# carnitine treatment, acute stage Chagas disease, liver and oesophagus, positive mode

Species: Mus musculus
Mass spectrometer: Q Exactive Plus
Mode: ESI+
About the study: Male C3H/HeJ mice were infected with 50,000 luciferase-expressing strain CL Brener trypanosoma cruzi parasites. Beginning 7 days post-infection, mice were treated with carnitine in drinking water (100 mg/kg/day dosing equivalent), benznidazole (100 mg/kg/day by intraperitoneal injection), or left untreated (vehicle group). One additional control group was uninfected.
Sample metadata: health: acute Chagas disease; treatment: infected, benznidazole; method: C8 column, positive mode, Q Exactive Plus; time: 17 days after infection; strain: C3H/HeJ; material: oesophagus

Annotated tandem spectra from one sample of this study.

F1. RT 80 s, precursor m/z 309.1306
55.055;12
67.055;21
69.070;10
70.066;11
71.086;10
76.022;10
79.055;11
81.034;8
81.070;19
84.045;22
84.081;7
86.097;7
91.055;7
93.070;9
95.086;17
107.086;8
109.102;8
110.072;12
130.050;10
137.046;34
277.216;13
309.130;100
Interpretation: Ion formula C12H17N6O4+; adduct and structure open. Another ion of the same compound would help confirm this.
Peak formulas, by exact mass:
  309.130 precursor
  137.046 C5H5N4O+
  130.050 C5H8NO3+
  110.072 C5H8N3+
  109.102 C8H13+
  107.086 C8H11+
  95.086 C7H11+
  93.070 C7H9+
  91.055 C7H7+
  86.097 C5H12N+
  84.081 C5H10N+
  84.045 C4H6NO+
  81.070 C6H9+
  81.034 C5H5O+
  79.055 C6H7+
  71.086 C5H11+
  70.066 C4H8N+
  69.070 C5H9+
  67.055 C5H7+
  55.055 C4H7+

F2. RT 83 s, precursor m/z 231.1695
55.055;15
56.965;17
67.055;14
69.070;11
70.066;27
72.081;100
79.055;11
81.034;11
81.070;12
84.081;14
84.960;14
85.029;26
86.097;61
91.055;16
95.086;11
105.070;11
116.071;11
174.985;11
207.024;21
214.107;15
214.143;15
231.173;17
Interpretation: Ion formula probably C11H23N2O3+.
Peak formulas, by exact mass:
  231.173 precursor
  116.071 C5H10NO2+
  105.070 C8H9+
  95.086 C7H11+
  91.055 C7H7+
  86.097 C5H12N+
  85.029 C4H5O2+
  84.081 C5H10N+
  81.070 C6H9+
  81.034 C5H5O+
  79.055 C6H7+
  72.081 C4H10N+
  70.066 C4H8N+
  69.070 C5H9+
  67.055 C5H7+
  55.055 C4H7+

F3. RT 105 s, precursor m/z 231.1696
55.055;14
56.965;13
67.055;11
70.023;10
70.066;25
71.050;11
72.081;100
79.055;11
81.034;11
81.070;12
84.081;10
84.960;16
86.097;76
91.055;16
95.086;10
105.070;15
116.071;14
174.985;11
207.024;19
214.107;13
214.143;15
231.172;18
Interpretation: Ion C11H23N2O3+, likely [M+H]+ of C11H22N2O3; structure open.
Peak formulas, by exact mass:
  231.172 precursor
  116.071 C5H10NO2+
  105.070 C8H9+
  95.086 C7H11+
  91.055 C7H7+
  86.097 C5H12N+
  84.081 C5H10N+
  81.070 C6H9+
  81.034 C5H5O+
  79.055 C6H7+
  72.081 C4H10N+
  71.050 C4H7O+
  70.066 C4H8N+
  67.055 C5H7+
  55.055 C4H7+

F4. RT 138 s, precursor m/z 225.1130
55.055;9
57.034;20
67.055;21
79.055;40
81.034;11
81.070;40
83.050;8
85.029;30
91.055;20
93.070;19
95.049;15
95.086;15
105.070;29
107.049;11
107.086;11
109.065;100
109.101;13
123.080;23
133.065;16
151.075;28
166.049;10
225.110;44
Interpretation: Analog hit: Jasmonic acid | CCC=CCC1C(=O)CCC1CC(=O)O | [M+H]+ | delta +13.9793 | +O -H2. So [M+H]+ of C12H16O4. The link is tentative.
Peak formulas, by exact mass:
  225.110 precursor
  151.075 C9H11O2+ (loss of C3H6O2)
  133.065 C9H9O+ (loss of C3H8O3)
  123.080 C8H11O+
  109.101 C8H13+
  109.065 C7H9O+
  107.086 C8H11+
  107.049 C7H7O+
  105.070 C8H9+
  95.086 C7H11+
  95.049 C6H7O+
  93.070 C7H9+
  91.055 C7H7+
  85.029 C4H5O2+
  83.050 C5H7O+
  81.070 C6H9+
  81.034 C5H5O+
  79.055 C6H7+
  67.055 C5H7+
  57.034 C3H5O+
  55.055 C4H7+

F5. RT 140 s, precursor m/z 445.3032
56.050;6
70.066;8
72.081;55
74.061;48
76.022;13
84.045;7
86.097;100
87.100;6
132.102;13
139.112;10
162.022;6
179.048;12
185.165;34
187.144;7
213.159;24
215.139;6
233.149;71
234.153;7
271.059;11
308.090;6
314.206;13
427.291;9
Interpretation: Ion C21H41N4O6+, likely [M+H]+ of C21H40N4O6; structure open.
Peak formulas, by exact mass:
  427.291 C21H39N4O5+ (loss of H2O)
  233.149 C10H21N2O4+
  215.139 C10H19N2O3+
  213.159 C11H21N2O2+
  187.144 C9H19N2O2+
  185.165 C10H21N2O+
  139.112 C9H15O+
  132.102 C6H14NO2+
  86.097 C5H12N+
  84.045 C4H6NO+
  74.061 C3H8NO+
  72.081 C4H10N+
  70.066 C4H8N+
  56.050 C3H6N+

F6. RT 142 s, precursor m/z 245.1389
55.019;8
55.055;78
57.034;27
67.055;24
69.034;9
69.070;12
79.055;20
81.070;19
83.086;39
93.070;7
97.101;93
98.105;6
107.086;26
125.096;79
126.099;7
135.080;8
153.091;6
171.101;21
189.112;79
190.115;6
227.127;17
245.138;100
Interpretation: Ion formula C12H21O5+; adduct and structure open.
Peak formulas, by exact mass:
  245.138 precursor
  189.112 C9H17O4+ (loss of C3H4O)
  171.101 C9H15O3+ (loss of C3H6O2)
  153.091 C9H13O2+ (loss of C3H8O3)
  135.080 C9H11O+
  125.096 C8H13O+
  107.086 C8H11+
  97.101 C7H13+
  93.070 C7H9+
  83.086 C6H11+
  81.070 C6H9+
  79.055 C6H7+
  69.070 C5H9+
  69.034 C4H5O+
  67.055 C5H7+
  57.034 C3H5O+
  55.055 C4H7+
  55.019 C3H3O+

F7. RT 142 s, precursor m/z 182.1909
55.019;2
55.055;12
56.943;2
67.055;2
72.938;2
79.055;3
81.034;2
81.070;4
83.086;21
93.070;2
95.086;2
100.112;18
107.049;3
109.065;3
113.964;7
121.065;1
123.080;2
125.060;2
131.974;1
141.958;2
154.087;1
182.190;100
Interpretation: Ion formula C12H24N+; adduct and structure open. Class: Organonitrogen compounds.
Peak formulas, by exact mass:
  182.190 precursor
  100.112 C6H14N+ (loss of C6H10)
  95.086 C7H11+ (loss of C5H13N)
  93.070 C7H9+ (loss of C5H15N)
  83.086 C6H11+ (loss of C6H13N)
  81.070 C6H9+
  79.055 C6H7+
  67.055 C5H7+
  55.055 C4H7+

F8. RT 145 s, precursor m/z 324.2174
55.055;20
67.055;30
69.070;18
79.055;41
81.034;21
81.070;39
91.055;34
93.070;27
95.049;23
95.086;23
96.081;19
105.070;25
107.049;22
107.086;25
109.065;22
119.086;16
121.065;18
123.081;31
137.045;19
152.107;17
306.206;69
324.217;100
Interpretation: Ion formula C18H30NO4+; adduct and structure open.
Peak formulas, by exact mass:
  324.217 precursor
  306.206 C18H28NO3+ (loss of H2O)
  152.107 C9H14NO+
  123.081 C8H11O+
  121.065 C8H9O+
  119.086 C9H11+
  109.065 C7H9O+
  107.086 C8H11+
  107.049 C7H7O+
  105.070 C8H9+
  96.081 C6H10N+
  95.086 C7H11+
  95.049 C6H7O+
  93.070 C7H9+
  91.055 C7H7+
  81.070 C6H9+
  81.034 C5H5O+
  79.055 C6H7+
  69.070 C5H9+
  67.055 C5H7+
  55.055 C4H7+

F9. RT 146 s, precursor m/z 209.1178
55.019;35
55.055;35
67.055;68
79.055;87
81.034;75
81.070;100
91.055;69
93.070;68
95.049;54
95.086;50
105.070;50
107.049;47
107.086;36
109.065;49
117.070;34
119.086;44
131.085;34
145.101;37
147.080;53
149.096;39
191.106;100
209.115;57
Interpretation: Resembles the [M+H-2H2O]+ spectrum of Dihydrojasmonic Acid (CCCCCC1C(=O)CCC1CC(=O)O, m/z 177.1274); the precursor differs by +O2. Ion formula C12H17O3+. The link is tentative.
Peak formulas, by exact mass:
  191.106 C12H15O2+ (loss of H2O)
  149.096 C10H13O+ (loss of C2H4O2)
  131.085 C10H11+ (loss of C2H6O3)
  119.086 C9H11+ (loss of C3H6O3)
  117.070 C9H9+ (loss of C3H8O3)
  109.065 C7H9O+
  107.086 C8H11+
  107.049 C7H7O+
  105.070 C8H9+
  95.086 C7H11+
  95.049 C6H7O+
  93.070 C7H9+
  91.055 C7H7+
  81.070 C6H9+
  81.034 C5H5O+
  79.055 C6H7+
  67.055 C5H7+
  55.055 C4H7+
  55.019 C3H3O+

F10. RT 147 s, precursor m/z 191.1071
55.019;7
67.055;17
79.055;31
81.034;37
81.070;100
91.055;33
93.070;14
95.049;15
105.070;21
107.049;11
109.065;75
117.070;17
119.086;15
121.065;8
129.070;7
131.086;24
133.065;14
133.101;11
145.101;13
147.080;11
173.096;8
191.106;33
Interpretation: Ion formula C12H15O2+; adduct and structure open.
Peak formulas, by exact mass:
  191.106 precursor
  173.096 C12H13O+ (loss of H2O)
  147.080 C10H11O+ (loss of C2H4O)
  145.101 C11H13+ (loss of CH2O2)
  133.101 C10H13+ (loss of C2H2O2)
  133.065 C9H9O+ (loss of C3H6O)
  131.086 C10H11+ (loss of C2H4O2)
  129.070 C10H9+ (loss of C2H6O2)
  121.065 C8H9O+ (loss of C4H6O)
  119.086 C9H11+ (loss of C3H4O2)
  117.070 C9H9+ (loss of C3H6O2)
  109.065 C7H9O+ (loss of C5H6O)
  107.049 C7H7O+ (loss of C5H8O)
  105.070 C8H9+ (loss of C4H6O2)
  95.049 C6H7O+ (loss of C6H8O)
  93.070 C7H9+ (loss of C5H6O2)
  91.055 C7H7+
  81.070 C6H9+
  81.034 C5H5O+
  79.055 C6H7+
  67.055 C5H7+
  55.019 C3H3O+

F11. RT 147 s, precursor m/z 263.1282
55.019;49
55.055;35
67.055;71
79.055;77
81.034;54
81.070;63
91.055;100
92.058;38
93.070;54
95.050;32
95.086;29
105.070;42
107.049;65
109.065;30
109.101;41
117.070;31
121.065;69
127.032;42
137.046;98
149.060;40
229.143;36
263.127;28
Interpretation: Ion formula C15H19O4+; adduct and structure open.
Peak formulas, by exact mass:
  263.127 precursor
  149.060 C9H9O2+
  121.065 C8H9O+
  117.070 C9H9+
  109.101 C8H13+
  109.065 C7H9O+
  107.049 C7H7O+
  105.070 C8H9+
  95.086 C7H11+
  95.050 C6H7O+
  93.070 C7H9+
  91.055 C7H7+
  81.070 C6H9+
  81.034 C5H5O+
  79.055 C6H7+
  67.055 C5H7+
  55.055 C4H7+
  55.019 C3H3O+

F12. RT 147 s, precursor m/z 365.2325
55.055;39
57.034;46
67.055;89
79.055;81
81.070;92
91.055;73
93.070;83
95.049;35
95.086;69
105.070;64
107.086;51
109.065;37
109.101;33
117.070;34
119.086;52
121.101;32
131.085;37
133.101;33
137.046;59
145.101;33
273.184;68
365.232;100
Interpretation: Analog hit: 4-acetyloxy-8-(3-oxo-2-pent-2-enylcyclopenten-1-yl)octanoic acid | CCC=CCC1=C(CCCCC(CCC(=O)O)OC(C)=O)CCC1=O | [M+H]+ | delta +14.0157 | +CH2. Formula C21H32O5, [M+H]+. The scaffold is a hypothesis.
Peak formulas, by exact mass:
  365.232 precursor
  145.101 C11H13+
  133.101 C10H13+
  131.085 C10H11+
  119.086 C9H11+
  117.070 C9H9+
  109.101 C8H13+
  109.065 C7H9O+
  107.086 C8H11+
  105.070 C8H9+
  95.086 C7H11+
  95.049 C6H7O+
  93.070 C7H9+
  91.055 C7H7+
  81.070 C6H9+
  79.055 C6H7+
  67.055 C5H7+
  57.034 C3H5O+
  55.055 C4H7+

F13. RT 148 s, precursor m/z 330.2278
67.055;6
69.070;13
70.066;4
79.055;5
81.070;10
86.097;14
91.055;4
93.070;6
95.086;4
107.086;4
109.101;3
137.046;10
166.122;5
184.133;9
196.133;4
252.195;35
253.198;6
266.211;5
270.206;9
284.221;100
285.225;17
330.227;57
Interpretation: Ion C17H32NO5+, likely [M+H]+ of C17H31NO5; structure open.
Peak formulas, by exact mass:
  330.227 precursor
  284.221 C16H30NO3+ (loss of CH2O2)
  270.206 C15H28NO3+ (loss of C2H4O2)
  252.195 C15H26NO2+ (loss of C2H6O3)
  184.133 C10H18NO2+
  166.122 C10H16NO+
  137.046 C4H9O5+
  95.086 C7H11+
  93.070 C7H9+
  86.097 C5H12N+
  81.070 C6H9+
  79.055 C6H7+
  69.070 C5H9+
  67.055 C5H7+

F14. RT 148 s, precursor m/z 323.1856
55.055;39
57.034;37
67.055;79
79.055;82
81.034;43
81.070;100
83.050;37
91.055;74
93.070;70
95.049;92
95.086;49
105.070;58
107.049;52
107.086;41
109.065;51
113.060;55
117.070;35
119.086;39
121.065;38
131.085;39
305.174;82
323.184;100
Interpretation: Ion formula C18H27O5+; adduct and structure open.
Peak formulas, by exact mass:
  323.184 precursor
  131.085 C10H11+
  121.065 C8H9O+
  119.086 C9H11+
  117.070 C9H9+
  113.060 C6H9O2+
  109.065 C7H9O+
  107.086 C8H11+
  107.049 C7H7O+
  105.070 C8H9+
  95.086 C7H11+
  95.049 C6H7O+
  93.070 C7H9+
  91.055 C7H7+
  83.050 C5H7O+
  81.070 C6H9+
  81.034 C5H5O+
  79.055 C6H7+
  67.055 C5H7+
  57.034 C3H5O+
  55.055 C4H7+

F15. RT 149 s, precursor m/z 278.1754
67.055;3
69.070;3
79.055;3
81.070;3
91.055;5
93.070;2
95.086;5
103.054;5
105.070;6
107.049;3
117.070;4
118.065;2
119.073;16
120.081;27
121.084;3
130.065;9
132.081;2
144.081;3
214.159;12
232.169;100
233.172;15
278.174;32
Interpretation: Ion C16H24NO3+, likely [M+H]+ of C16H23NO3; structure open.
Peak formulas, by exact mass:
  278.174 precursor
  232.169 C15H22NO+ (loss of CH2O2)
  214.159 C15H20N+ (loss of CH2O2 + H2O)
  130.065 C9H8N+
  120.081 C8H10N+
  119.073 C8H9N+•
  105.070 C8H9+
  103.054 C8H7+
  95.086 C7H11+
  91.055 C7H7+
Candidates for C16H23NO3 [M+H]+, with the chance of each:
  CCCCCC(=O)CNC(Cc1ccccc1)C(=O)O (in silico) (0.18)
  none of these (0.82)

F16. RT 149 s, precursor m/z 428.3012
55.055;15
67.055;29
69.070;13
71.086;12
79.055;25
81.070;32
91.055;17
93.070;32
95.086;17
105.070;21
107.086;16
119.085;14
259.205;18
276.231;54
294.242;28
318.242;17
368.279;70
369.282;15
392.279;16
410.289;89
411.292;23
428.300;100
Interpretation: Ion formula C23H42NO6+; adduct and structure open.
Peak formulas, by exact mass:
  428.300 precursor
  410.289 C23H40NO5+ (loss of H2O)
  392.279 C23H38NO4+ (loss of 2 H2O)
  318.242 C20H32NO2+
  294.242 C18H32NO2+
  119.085 C9H11+
  107.086 C8H11+
  105.070 C8H9+
  95.086 C7H11+
  93.070 C7H9+
  91.055 C7H7+
  81.070 C6H9+
  79.055 C6H7+
  71.086 C5H11+
  69.070 C5H9+
  67.055 C5H7+
  55.055 C4H7+

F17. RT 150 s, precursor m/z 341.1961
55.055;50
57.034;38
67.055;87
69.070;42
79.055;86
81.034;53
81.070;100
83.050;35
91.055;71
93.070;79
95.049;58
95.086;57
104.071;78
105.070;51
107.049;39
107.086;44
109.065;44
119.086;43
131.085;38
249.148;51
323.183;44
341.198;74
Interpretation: Ion formula C18H29O6+; adduct and structure open.
Peak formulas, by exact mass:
  341.198 precursor
  131.085 C10H11+
  119.086 C9H11+
  109.065 C7H9O+
  107.086 C8H11+
  107.049 C7H7O+
  105.070 C8H9+
  95.086 C7H11+
  95.049 C6H7O+
  93.070 C7H9+
  91.055 C7H7+
  83.050 C5H7O+
  81.070 C6H9+
  81.034 C5H5O+
  79.055 C6H7+
  69.070 C5H9+
  67.055 C5H7+
  57.034 C3H5O+
  55.055 C4H7+

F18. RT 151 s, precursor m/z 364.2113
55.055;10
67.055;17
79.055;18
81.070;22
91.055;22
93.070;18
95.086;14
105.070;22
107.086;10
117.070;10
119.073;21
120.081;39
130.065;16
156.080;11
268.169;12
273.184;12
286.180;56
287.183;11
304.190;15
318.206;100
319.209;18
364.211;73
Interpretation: Ion C20H30NO5+, likely [M+H]+ of C20H29NO5; structure open.
Peak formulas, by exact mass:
  364.211 precursor
  318.206 C19H28NO3+ (loss of CH2O2)
  286.180 C18H24NO2+ (loss of C2H6O3)
  156.080 C11H10N+
  130.065 C9H8N+
  120.081 C8H10N+
  119.073 C8H9N+•
  117.070 C9H9+
  107.086 C8H11+
  105.070 C8H9+
  95.086 C7H11+
  93.070 C7H9+
  91.055 C7H7+
  81.070 C6H9+
  79.055 C6H7+
  67.055 C5H7+
  55.055 C4H7+

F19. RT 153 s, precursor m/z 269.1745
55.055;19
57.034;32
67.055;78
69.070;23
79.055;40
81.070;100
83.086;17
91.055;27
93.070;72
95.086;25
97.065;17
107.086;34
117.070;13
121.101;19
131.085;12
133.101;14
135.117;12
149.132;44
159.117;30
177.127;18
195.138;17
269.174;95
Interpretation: Ion formula C15H25O4+; adduct and structure open.
Peak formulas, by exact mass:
  269.174 precursor
  195.138 C12H19O2+ (loss of C3H6O2)
  177.127 C12H17O+ (loss of C3H8O3)
  159.117 C12H15+
  149.132 C11H17+
  135.117 C10H15+
  133.101 C10H13+
  131.085 C10H11+
  117.070 C9H9+
  107.086 C8H11+
  97.065 C6H9O+
  95.086 C7H11+
  93.070 C7H9+
  91.055 C7H7+
  83.086 C6H11+
  81.070 C6H9+
  79.055 C6H7+
  69.070 C5H9+
  67.055 C5H7+
  57.034 C3H5O+
  55.055 C4H7+

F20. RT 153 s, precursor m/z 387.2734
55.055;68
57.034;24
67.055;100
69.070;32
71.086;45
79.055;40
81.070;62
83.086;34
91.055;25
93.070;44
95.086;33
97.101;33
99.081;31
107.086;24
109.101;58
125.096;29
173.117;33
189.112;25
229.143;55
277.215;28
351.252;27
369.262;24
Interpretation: Ion C21H39O6+, likely [M+H]+ of C21H38O6; structure open.
Peak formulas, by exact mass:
  277.215 C18H29O2+
  229.143 C12H21O4+
  189.112 C9H17O4+
  173.117 C9H17O3+
  125.096 C8H13O+
  109.101 C8H13+
  107.086 C8H11+
  99.081 C6H11O+
  97.101 C7H13+
  95.086 C7H11+
  93.070 C7H9+
  91.055 C7H7+
  83.086 C6H11+
  81.070 C6H9+
  79.055 C6H7+
  71.086 C5H11+
  69.070 C5H9+
  67.055 C5H7+
  57.034 C3H5O+
  55.055 C4H7+

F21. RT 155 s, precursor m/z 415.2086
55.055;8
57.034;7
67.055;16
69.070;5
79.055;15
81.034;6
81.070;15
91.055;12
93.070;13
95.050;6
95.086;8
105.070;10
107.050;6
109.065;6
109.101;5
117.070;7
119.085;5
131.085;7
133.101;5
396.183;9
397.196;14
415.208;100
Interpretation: Ion C22H32NaO6+, likely [M+Na]+ of C22H32O6; structure open.
Peak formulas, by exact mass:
  415.208 precursor
  133.101 C10H13+
  131.085 C10H11+
  119.085 C9H11+
  117.070 C9H9+
  109.101 C8H13+
  109.065 C7H9O+
  107.050 C7H7O+
  105.070 C8H9+
  95.086 C7H11+
  95.050 C6H7O+
  93.070 C7H9+
  91.055 C7H7+
  81.070 C6H9+
  81.034 C5H5O+
  79.055 C6H7+
  69.070 C5H9+
  67.055 C5H7+
  57.034 C3H5O+
  55.055 C4H7+

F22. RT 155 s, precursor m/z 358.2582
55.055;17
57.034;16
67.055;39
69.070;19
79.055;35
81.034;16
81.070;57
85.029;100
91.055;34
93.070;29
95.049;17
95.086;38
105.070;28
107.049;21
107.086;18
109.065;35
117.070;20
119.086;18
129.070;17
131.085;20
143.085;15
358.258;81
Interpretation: [M+H]+ of CAR 12:1;O, C19H35NO5 (rule-based lipid annotation). Only the carbons, unsaturation and extra oxygens of the chain are known.
Peak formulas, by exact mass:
  358.258 precursor
  143.085 C11H11+
  131.085 C10H11+
  129.070 C10H9+
  119.086 C9H11+
  117.070 C9H9+
  109.065 C7H9O+
  107.086 C8H11+
  107.049 C7H7O+
  105.070 C8H9+
  95.086 C7H11+
  95.049 C6H7O+
  93.070 C7H9+
  91.055 C7H7+
  85.029 C4H5O2+
  81.070 C6H9+
  81.034 C5H5O+
  79.055 C6H7+
  69.070 C5H9+
  67.055 C5H7+
  57.034 C3H5O+
  55.055 C4H7+

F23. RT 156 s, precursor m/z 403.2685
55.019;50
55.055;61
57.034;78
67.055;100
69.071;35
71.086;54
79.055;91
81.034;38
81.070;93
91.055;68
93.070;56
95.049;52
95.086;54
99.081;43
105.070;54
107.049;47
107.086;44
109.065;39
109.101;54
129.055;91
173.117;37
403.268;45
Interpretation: Ion formula probably C21H39O7+.
Peak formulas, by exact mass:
  403.268 precursor
  173.117 C9H17O3+
  129.055 C6H9O3+
  109.101 C8H13+
  109.065 C7H9O+
  107.086 C8H11+
  107.049 C7H7O+
  105.070 C8H9+
  99.081 C6H11O+
  95.086 C7H11+
  95.049 C6H7O+
  93.070 C7H9+
  91.055 C7H7+
  81.070 C6H9+
  81.034 C5H5O+
  79.055 C6H7+
  71.086 C5H11+
  69.071 C5H9+
  67.055 C5H7+
  57.034 C3H5O+
  55.055 C4H7+
  55.019 C3H3O+

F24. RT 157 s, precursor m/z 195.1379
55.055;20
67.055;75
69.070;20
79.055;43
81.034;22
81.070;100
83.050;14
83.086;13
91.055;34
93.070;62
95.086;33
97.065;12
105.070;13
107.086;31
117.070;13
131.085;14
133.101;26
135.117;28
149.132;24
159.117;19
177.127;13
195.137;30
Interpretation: Ion formula C12H19O2+; adduct and structure open.
Peak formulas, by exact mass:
  195.137 precursor
  177.127 C12H17O+ (loss of H2O)
  159.117 C12H15+ (loss of 2 H2O)
  149.132 C11H17+ (loss of CH2O2)
  135.117 C10H15+ (loss of C2H4O2)
  133.101 C10H13+ (loss of C2H6O2)
  131.085 C10H11+ (loss of C2H8O2)
  117.070 C9H9+ (loss of C3H10O2)
  107.086 C8H11+ (loss of C4H8O2)
  105.070 C8H9+ (loss of C4H10O2)
  97.065 C6H9O+ (loss of C6H10O)
  95.086 C7H11+
  93.070 C7H9+
  91.055 C7H7+
  83.086 C6H11+
  83.050 C5H7O+
  81.070 C6H9+
  81.034 C5H5O+
  79.055 C6H7+
  69.070 C5H9+
  67.055 C5H7+
  55.055 C4H7+

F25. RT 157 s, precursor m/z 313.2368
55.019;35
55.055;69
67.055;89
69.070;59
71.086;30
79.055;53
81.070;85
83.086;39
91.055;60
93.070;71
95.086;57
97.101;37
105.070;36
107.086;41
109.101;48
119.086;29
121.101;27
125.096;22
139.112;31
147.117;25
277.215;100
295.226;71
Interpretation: Ion formula C18H33O4+; adduct and structure open.
Peak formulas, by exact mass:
  277.215 C18H29O2+ (loss of 2 H2O)
  147.117 C11H15+
  139.112 C9H15O+
  125.096 C8H13O+
  119.086 C9H11+
  109.101 C8H13+
  107.086 C8H11+
  105.070 C8H9+
  97.101 C7H13+
  95.086 C7H11+
  93.070 C7H9+
  91.055 C7H7+
  83.086 C6H11+
  81.070 C6H9+
  79.055 C6H7+
  71.086 C5H11+
  69.070 C5H9+
  67.055 C5H7+
  55.055 C4H7+
  55.019 C3H3O+
